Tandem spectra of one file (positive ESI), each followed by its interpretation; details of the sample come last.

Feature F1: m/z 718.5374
{"peaks": {"97.1086": 9,"98.0741": 4,"98.1096": 5,"111.1215": 5,"121.1085": 4,"123.1219": 6,"132.0587": 5,"136.1245": 4,"149.1322": [6, "C11H17+"],"180.0419": [6, "C5H11NO4P+"],"184.0715": 14,"206.9922": 4,"211.0636": 4,"239.2311": 9,"239.2534": 7,"265.2519": 13,"266.2517": 9,"282.2705": 5,"308.2964": [10, "C20H38NO+"],"311.3142": 4,"332.9066": 4,"337.1854": 5,"339.2901": [9, "C21H39O3+"],"454.2920": 6,"530.0206": 4,"577.5164": 100,"578.5254": 50,"579.5212": 16}}
ID: Composition C39H77NO8P+; not identified further. Class: Glycerophospholipids. Observed at 392 s.

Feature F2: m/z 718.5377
{"peaks": {"95.0930": 9,"96.0931": 3,"109.1071": 3,"111.1214": 2,"135.1176": 3,"137.1369": 2,"149.1355": 2,"151.1507": 2,"153.1304": 2,"184.0748": [8, "C5H15NO4P+"],"239.2388": [11, "C16H31O+"],"240.2457": 2,"247.2421": [5, "C18H31+"],"265.2523": [12, "C18H33O+"],"266.2590": 2,"282.2755": 2,"308.2941": 8,"309.2897": 2,"313.2712": 5,"314.2751": 2,"339.2845": 5,"575.5065": [13, "C37H67O4+"],"576.5010": [5, "C36H66NO4+"],"577.5192": [100, "C37H69O4+"],"578.5223": 43,"579.5243": 9,"580.5289": 3,"621.4952": 2}}
ID: Composition C39H77NO8P+; not identified further. Observed at 455 s.

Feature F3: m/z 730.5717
{"peaks": {"95.0915": 4,"97.0632": 3,"111.0823": 3,"125.0059": 6,"141.0741": 3,"149.1350": 5,"155.0214": 3,"180.0541": 3,"184.0739": [100, "C5H15NO4P+"],"207.1984": 3,"237.1178": 3,"253.2931": 4,"265.2543": 4,"307.2973": 9,"308.2975": [9, "C20H38NO+"],"309.3046": 6,"337.1625": 3,"339.2908": [47, "C21H39O3+"],"340.2915": 12,"366.1365": 4,"392.2874": 12,"416.2582": 3,"589.4911": 3,"589.5604": [17, "C39H73O3+"],"590.5502": [7, "C38H72NO3+"],"591.5640": 8,"592.5722": 3,"603.4496": 3}}
ID: Composition C41H81NO7P+; not identified further. Class: Glycerophospholipids. Observed at 433 s.

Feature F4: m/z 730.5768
{"peaks": {"97.1095": 3,"107.0876": 3,"111.1159": 3,"121.1031": 3,"123.1224": 4,"125.0051": 4,"184.0366": 3,"184.0745": [100, "C5H15NO4P+"],"185.0767": 9,"186.0958": 3,"222.2458": 3,"265.2547": [7, "C18H33O+"],"294.3190": 3,"304.2676": 3,"306.2790": 4,"307.2980": 10,"339.2889": [59, "C21H39O3+"],"339.3643": 3,"340.2906": 17,"341.2946": 4,"393.2838": 3,"403.0848": 3,"533.7347": 3,"577.5131": 4,"589.5538": 14,"590.5652": [8, "C35H77NO3P+"],"591.5702": [10, "C39H75O3+"],"592.5663": [6, "C38H74NO3+"]}}
ID: Composition C41H81NO7P+; not identified further. Class: Glycerophospholipids. Observed at 435 s.

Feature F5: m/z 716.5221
{"peaks": {"95.0915": 10,"109.1059": 9,"111.1220": 5,"121.1073": 6,"123.1203": 11,"135.1220": 5,"136.1209": 2,"137.1362": 7,"163.1500": [4, "C12H19+"],"184.0737": [7, "C5H15NO4P+"],"239.2354": 16,"245.2280": 4,"247.2382": 3,"263.2380": [9, "C18H31O+"],"264.2421": 2,"265.2563": 7,"282.2863": 3,"306.2819": [8, "C20H36NO+"],"308.2901": 3,"313.2747": [11, "C19H37O3+"],"337.2700": 7,"339.2908": 4,"454.2943": 2,"575.5010": 100,"576.5063": 51,"577.5180": 95,"578.5217": 23,"579.5225": 5}}
ID: Composition C39H75NO8P+; not identified further. Class: Glycerophospholipids. Observed at 486 s.

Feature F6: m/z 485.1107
{"peaks": {"194.0396": 5,"207.0530": [6, "C11H8N2NaO+"],"225.0614": [6, "C9H9F3N2Na+"],"225.0857": 5,"226.0484": 8,"279.0857": 6,"299.0601": 7,"300.0614": 7,"301.0627": 14,"369.9161": 6,"405.1341": [6, "C23H19F3NNaO+•"],"475.2093": 7,"485.1108": [100, "precursor"]}}
ID: Composition C23H21F3N2NaO3S+; not identified further. Another ion of the same compound would help confirm this. Observed at 428 s.

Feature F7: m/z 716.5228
{"peaks": {"95.0912": 10,"109.1067": 9,"121.1042": 3,"123.1208": 11,"135.1203": 2,"137.1378": 7,"151.1532": 3,"161.1346": 4,"184.0735": [6, "C5H15NO4P+"],"221.2261": 4,"239.2368": [15, "C16H31O+"],"263.2376": [8, "C18H31O+"],"264.2409": 3,"265.2527": [12, "C18H33O+"],"282.2767": 7,"306.2798": [12, "C20H36NO+"],"308.2976": [6, "C20H38NO+"],"313.2745": [8, "C19H37O3+"],"314.2770": 3,"337.2699": 5,"339.2891": [4, "C21H39O3+"],"454.2858": 2,"573.4801": 2,"575.5020": 100,"576.5068": 38,"577.5156": 76,"578.5252": 28,"579.5206": 3}}
ID: Composition C39H75NO8P+; not identified further. Class: Glycerophospholipids. Observed at 489 s.

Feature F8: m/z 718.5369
{"peaks": {"95.0888": 5,"97.1062": 2,"109.1052": 8,"123.1205": 11,"133.1028": 2,"135.1195": 6,"137.1349": 5,"149.1359": 7,"165.1680": 5,"184.0734": [6, "C5H15NO4P+"],"239.2374": [23, "C16H31O+"],"240.2407": 3,"263.2337": 8,"265.2529": [12, "C18H33O+"],"266.2601": 3,"282.2842": 4,"306.2767": 4,"308.2928": 7,"313.2738": [8, "C19H37O3+"],"314.2758": 2,"337.2728": 4,"339.2943": 6,"340.2949": 3,"575.5025": [52, "C37H67O4+"],"576.5045": 20,"577.5167": 100,"578.5229": 53,"579.5242": 7}}
ID: Composition C39H77NO8P+; not identified further. Class: Glycerophospholipids. Observed at 478 s.

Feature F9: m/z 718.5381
{"peaks": {"95.0916": 7,"107.0905": 4,"109.1036": 8,"121.1052": 6,"123.1160": 4,"137.1366": 7,"161.1395": 4,"184.0739": [17, "C5H15NO4P+"],"185.0755": 4,"198.0640": 4,"236.1509": 3,"239.2419": 12,"247.2408": 6,"263.2357": 11,"265.2519": 13,"306.2763": 5,"308.2910": 5,"313.2699": 8,"314.2786": 4,"337.2704": 7,"339.2875": 5,"437.1939": 4,"575.5046": [80, "C37H67O4+"],"576.5001": [29, "C36H66NO4+"],"577.5161": 100,"578.5217": 39,"579.5314": 6,"621.4830": 5}}
ID: Composition C39H77NO8P+; not identified further. Class: Glycerophospholipids. Observed at 512 s.

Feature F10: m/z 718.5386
{"peaks": {"95.0910": 11,"125.0971": [4, "C8H13O+"],"135.1028": [5, "C6H15O3+"],"135.1250": 8,"142.9560": 4,"151.0222": 4,"153.1295": 6,"155.1552": 5,"163.1434": 8,"184.0770": [5, "C12H10NO+"],"221.2209": 5,"239.2386": [16, "C16H31O+"],"240.2416": 4,"247.2333": 7,"265.2487": 22,"282.2856": 4,"283.0511": 4,"308.2905": 13,"313.2886": [6, "C23H37+"],"339.2915": [4, "C21H39O3+"],"415.1628": 4,"464.0882": 4,"575.4974": 5,"576.5123": [5, "C33H71NO4P+"],"577.5207": [100, "C37H69O4+"],"578.5206": 38,"586.7616": 4,"716.6265": 4}}
ID: Lipid: PE 34:1 (C39H76NO8P, [M+H]+). Sum composition; the individual chains are not resolved. Observed at 391 s.

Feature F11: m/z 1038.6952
{"peaks": {"242.1485": 15,"269.1850": 19,"299.1717": 11,"340.2593": 17,"368.2520": 77,"369.2601": 15,"384.2194": 10,"441.2606": 6,"453.3054": 100,"454.3101": 40,"455.2583": 9,"455.3166": 5,"469.2728": 9,"510.3282": 10,"540.3049": 7,"567.3486": 73,"568.3542": 23,"569.3568": 6,"586.3898": 8,"666.4194": 84,"667.4240": 22,"751.4755": 56,"752.4787": 27,"753.4885": 9,"808.4868": [30, "C39H66N7O11+"],"809.5008": 16,"921.5795": [20, "C44H77N10O11+"],"922.5888": 8}}
ID: Ion C50H92N11O12+, likely [M+H]+ of C50H91N11O12; structure open. Class: Polypeptides. Observed at 374 s.
Candidates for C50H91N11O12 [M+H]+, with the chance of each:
- CCCCCCCC(=O)NC(C)(C)C(=O)NCC(=O)NC(C(=O)NC(C)(C)C(=O)NCC(=O)NCC(=O)NC(C(=O)NC(C)(C)C(=O)NCC(=O)NC(C(=O)NC(CO)CC(C)C)C(C)CC)C(C)C)C(C)C 48%
- none of these 52%

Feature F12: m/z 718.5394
{"peaks": {"95.0890": 2,"97.1050": 2,"109.1077": 4,"122.1085": 2,"123.1191": 3,"135.1212": 4,"137.1358": 2,"149.1359": 2,"151.1507": 2,"163.1482": 2,"184.0726": 8,"239.2375": [10, "C16H31O+"],"240.2349": 2,"247.2451": 3,"265.2526": [16, "C18H33O+"],"266.2592": 3,"282.2814": 2,"308.2917": 11,"309.2907": 2,"313.2760": [8, "C19H37O3+"],"314.2813": 3,"339.2851": 4,"340.2938": 3,"575.4944": 9,"576.4952": 2,"577.5169": 100,"578.5212": 44,"579.5264": 8}}
ID: Composition C39H77NO8P+; not identified further. Class: Glycerophospholipids. Observed at 458 s.

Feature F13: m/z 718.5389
{"peaks": {"95.0912": 7,"97.1059": 3,"109.1060": 4,"121.1058": 3,"123.1186": 4,"135.1208": 7,"137.1313": 2,"149.1365": 4,"151.1502": 3,"177.1627": 4,"184.0740": 5,"239.2367": [11, "C16H31O+"],"240.2429": 2,"247.2373": 5,"263.2392": 3,"265.2528": [6, "C18H33O+"],"282.2763": 3,"306.2780": 2,"308.2925": 6,"313.2728": 5,"337.2773": 2,"339.2839": 6,"575.5037": [31, "C37H67O4+"],"576.5061": 16,"577.5201": [100, "C37H69O4+"],"578.5199": [38, "C36H68NO4+"],"579.5282": 9,"580.5381": 2}}
ID: Level 3: PE 34:1 | C39H76NO8P | [M+H]+. Observed at 476 s.

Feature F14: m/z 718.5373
{"peaks": {"107.0889": 4,"109.1030": 3,"123.1211": 4,"125.1378": 2,"135.1215": 3,"149.1340": 2,"184.0768": [12, "C12H10NO+"],"239.2388": [9, "C16H31O+"],"240.2413": 2,"245.2354": 3,"247.2493": 8,"248.2456": 2,"263.2392": 3,"265.2550": [14, "C18H33O+"],"266.2587": 4,"282.2725": 2,"306.2869": 2,"308.2933": 11,"309.3058": 3,"313.2786": 3,"337.2779": 3,"519.2638": 2,"575.4986": 2,"577.4373": 5,"577.5171": 100,"578.4564": 3,"578.5226": 34,"579.5244": 5}}
ID: Composition C39H77NO8P+; not identified further. Class: Glycerophospholipids. Observed at 425 s.

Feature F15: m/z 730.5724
{"peaks": {"97.0713": 4,"116.9935": 6,"134.9846": [5, "C3H4O4P+"],"163.1128": [4, "C11H15O+"],"165.0924": [6, "C10H13O2+"],"184.0759": [100, "C12H10NO+"],"211.1441": 4,"227.2091": 5,"264.2344": [5, "C17H30NO+"],"265.2504": 7,"266.2544": 7,"298.8809": 6,"306.2767": 7,"337.2786": 5,"338.0862": 5,"339.2890": [36, "C21H39O3+"],"340.2981": 7,"392.2916": [19, "C24H40O4+•"],"393.2928": 8,"487.3881": 5,"575.5083": [5, "C37H67O4+"],"576.4858": 5,"589.5479": 8,"590.5599": 10,"591.5582": 8}}
ID: Composition C41H81NO7P+; not identified further. Class: Glycerophospholipids. Observed at 405 s.

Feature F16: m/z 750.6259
{"peaks": {"109.1063": 9,"121.1036": 8,"144.1033": [7, "C7H14NO2+"],"184.0747": 100,"185.0781": 14,"236.1522": 19,"239.2369": [6, "C16H31O+"],"263.2362": 6,"313.2748": [9, "C19H37O3+"],"399.3237": 7,"413.2655": 10,"414.2499": [9, "C21H36NO7+"],"417.3300": 9,"467.3719": 7,"470.3769": 7,"474.3675": 6,"480.3693": [8, "C28H50NO5+"],"488.3967": [37, "C27H54NO6+"],"491.3726": [31, "C30H51O5+"],"492.3814": [11, "C30H52O5+•"],"498.3877": 14,"575.5064": [23, "C37H67O4+"],"576.4990": 16,"606.5642": [11, "C42H72NO+"],"710.5135": 6,"747.5649": 7,"747.6055": 9,"750.6259": [70, "precursor"]}}
ID: Fragments are those of a DGTS or DGTA betaine lipid. Mass fits DGTS 35:2, C45H83NO7, as [M+H]+. Only the total of carbons and double bonds is known. Observed at 503 s.

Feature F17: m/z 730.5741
{"peaks": {"95.0921": 2,"107.0914": 5,"121.1037": 4,"149.1379": 5,"165.1673": 2,"183.2133": 2,"184.0752": [100, "C5H15NO4P+"],"185.0762": 4,"247.2404": 5,"263.2396": 2,"265.2551": 4,"294.3138": 3,"307.3014": [4, "C21H39O+"],"308.2952": [6, "C20H38NO+"],"337.2844": 4,"339.2868": 49,"340.2911": 17,"367.2730": 3,"392.2887": 7,"393.2999": [5, "C24H41O4+"],"467.3852": 3,"577.5229": 3,"578.5181": 2,"587.5105": 3,"589.5563": [14, "C39H73O3+"],"590.5662": [6, "C35H77NO3P+"],"591.5721": [9, "C39H75O3+"],"641.3607": 3}}
ID: Composition C41H81NO7P+; not identified further. Class: Glycerophospholipids. Observed at 464 s.

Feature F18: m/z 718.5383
{"peaks": {"95.0932": 3,"109.1060": 7,"121.1052": 3,"123.1223": 4,"135.1178": 3,"137.1213": 2,"149.1361": 3,"151.1500": 4,"165.1614": 2,"184.0718": 5,"189.1644": 2,"221.2295": 2,"239.2369": [11, "C16H31O+"],"247.2409": 5,"248.2396": 2,"265.2523": [12, "C18H33O+"],"282.2767": 3,"308.2937": 8,"309.2983": 3,"313.2733": [7, "C19H37O3+"],"339.2466": 2,"339.2865": 5,"575.5035": [7, "C37H67O4+"],"576.5146": [5, "C33H71NO4P+"],"577.5187": [100, "C37H69O4+"],"578.5209": 43,"579.5219": 7,"580.5132": 2}}
ID: PE 34:1, C39H76NO8P, [M+H]+; phosphatidylethanolamine by its class-specific fragments. Observed at 457 s.

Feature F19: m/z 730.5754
{"peaks": {"121.1043": 3,"125.0037": 5,"135.1156": 4,"138.0597": 3,"141.1703": 3,"149.1348": 4,"155.1122": 3,"163.0206": 3,"165.1350": 3,"165.1656": [4, "C12H21+"],"184.0748": [100, "C5H15NO4P+"],"193.1962": 2,"246.2260": 3,"264.2372": 3,"265.2534": [5, "C18H33O+"],"303.0823": 2,"306.2775": 3,"307.3041": 6,"308.3020": 8,"334.1739": 3,"339.2877": 32,"340.2915": 12,"392.2885": 3,"485.1002": 3,"505.0654": 2,"589.5549": [10, "C39H73O3+"],"590.5530": [7, "C38H72NO3+"],"591.5627": 8}}
ID: Composition C41H81NO7P+; not identified further. Class: Glycerophospholipids. Observed at 430 s.

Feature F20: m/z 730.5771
{"peaks": {"95.0959": 2,"97.0707": 2,"97.1017": 2,"111.1219": 2,"121.1062": 5,"125.0015": 3,"139.1113": 3,"155.0108": 2,"155.1869": 2,"165.1642": 3,"184.0748": [100, "C5H15NO4P+"],"185.0783": 4,"191.1829": 2,"193.1949": 2,"245.0241": 2,"247.2451": 3,"265.2404": 2,"294.3112": 3,"295.3235": 4,"307.2991": 4,"338.2914": 2,"339.2889": [53, "C21H39O3+"],"340.2926": 20,"392.2955": 4,"577.5247": 2,"589.5537": 13,"590.5516": [10, "C38H72NO3+"],"591.5665": 13}}
ID: Composition C41H81NO7P+; not identified further. Class: Glycerophospholipids. Observed at 461 s.

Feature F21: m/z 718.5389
{"peaks": {"95.0924": 4,"109.1086": 5,"121.1051": 6,"135.1191": 9,"149.1347": 3,"151.1459": 3,"175.1413": 2,"184.0735": [10, "C5H15NO4P+"],"221.2326": 3,"239.2345": 12,"240.2398": 2,"241.2454": 3,"247.2458": 7,"263.2351": 2,"265.2545": [8, "C18H33O+"],"267.2599": 2,"282.2823": 3,"293.2133": 2,"295.2682": 3,"308.2970": [9, "C20H38NO+"],"309.3007": 2,"313.2745": [4, "C19H37O3+"],"339.2829": 7,"340.2931": 2,"575.4999": 7,"577.5181": [100, "C37H69O4+"],"578.5214": 51,"579.5321": 10}}
ID: Composition C39H77NO8P+; not identified further. Class: Glycerophospholipids. Observed at 423 s.

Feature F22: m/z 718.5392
{"peaks": {"95.0919": 10,"109.1057": 9,"110.1150": 3,"121.1036": 6,"123.1230": 5,"135.1224": 6,"137.1386": 4,"149.1376": 5,"151.1541": 4,"184.0730": [11, "C9H12O4+•"],"221.2250": 4,"239.2366": [21, "C16H31O+"],"247.2407": 5,"263.2344": 8,"265.2563": 11,"283.2924": 3,"306.2758": 4,"308.2962": [6, "C20H38NO+"],"309.3013": 4,"313.2734": [7, "C19H37O3+"],"339.2849": 3,"575.4235": 3,"575.5049": [70, "C37H67O4+"],"576.5093": 33,"577.5176": 100,"578.5207": 25,"579.5325": 5,"599.5092": 6}}
ID: Composition C39H77NO8P+; not identified further. Class: Glycerophospholipids. Observed at 514 s.

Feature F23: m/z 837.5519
{"peaks": {"95.0927": 3,"97.1066": 3,"109.1016": 3,"122.1093": 3,"123.1205": 4,"135.1235": 5,"137.1391": 3,"143.0883": 4,"146.9830": 6,"184.0732": 8,"222.2272": 3,"239.2354": 13,"265.2519": 15,"266.2552": 5,"313.2736": [8, "C19H37O3+"],"314.2703": 3,"315.2848": 3,"321.2696": 3,"339.2933": 3,"361.2708": 2,"493.3878": 3,"516.3680": 3,"577.4244": [7, "C31H62O7P+"],"577.5156": 100,"578.5223": 32,"579.5263": 14,"674.4579": 3,"781.5583": [5, "C41H82O11P+ loss of C2O2"]}}
ID: Ion C43H82O13P+, likely [M+H]+ of C43H81O13P; structure open. Class: Glycerophospholipids. Observed at 485 s.

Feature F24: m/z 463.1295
{"peaks": {"149.0515": 3,"167.0565": 4,"169.0423": 2,"191.0107": 2,"207.0229": 3,"223.0630": 31,"224.0624": 7,"225.0443": 100,"226.0439": 18,"227.0376": 11,"229.0261": 2,"268.0020": 4,"268.9829": 4,"281.0574": 13,"282.0530": [4, "C17H7F3N+"],"283.0288": 8,"284.0343": 3,"285.0075": 10,"288.0039": 2,"299.0610": 98,"300.0630": 25,"301.0619": 16,"303.0184": 5,"304.0175": 3,"317.0761": 2,"355.0673": 6,"356.0691": 3,"357.0656": 5}}
ID: Composition C23H22F3N2O3S+; not identified further. Observed at 428 s.

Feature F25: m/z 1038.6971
{"peaks": {"212.1629": [5, "C8H18N7+"],"269.1863": 19,"299.1750": 7,"340.2634": 15,"341.2596": [7, "C22H33N2O+"],"356.2028": 4,"368.2531": 58,"369.2563": 11,"384.2245": 6,"441.2437": 6,"441.2793": 5,"453.3047": 100,"454.3112": 27,"469.2743": 7,"510.3314": 15,"511.3354": 4,"541.3177": 7,"567.3474": 31,"568.3503": 12,"666.4221": 24,"667.4123": 9,"751.4700": 36,"752.4705": 13,"808.4933": 14,"809.5056": [4, "C40H69N6O11+"],"810.5049": 4,"921.5829": [9, "C44H77N10O11+"],"922.5887": 13}}
ID: Ion C50H92N11O12+, likely [M+H]+ of C50H91N11O12; structure open. Observed at 375 s.
Candidates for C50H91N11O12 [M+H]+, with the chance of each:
- CCCCCCCC(=O)NC(C)(C)C(=O)NCC(=O)NC(C(=O)NC(C)(C)C(=O)NCC(=O)NCC(=O)NC(C(=O)NC(C)(C)C(=O)NCC(=O)NC(C(=O)NC(CO)CC(C)C)C(C)CC)C(C)C)C(C)C 48%
- none of these 52%

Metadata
MS platform: maXis
Run type: blank
Title: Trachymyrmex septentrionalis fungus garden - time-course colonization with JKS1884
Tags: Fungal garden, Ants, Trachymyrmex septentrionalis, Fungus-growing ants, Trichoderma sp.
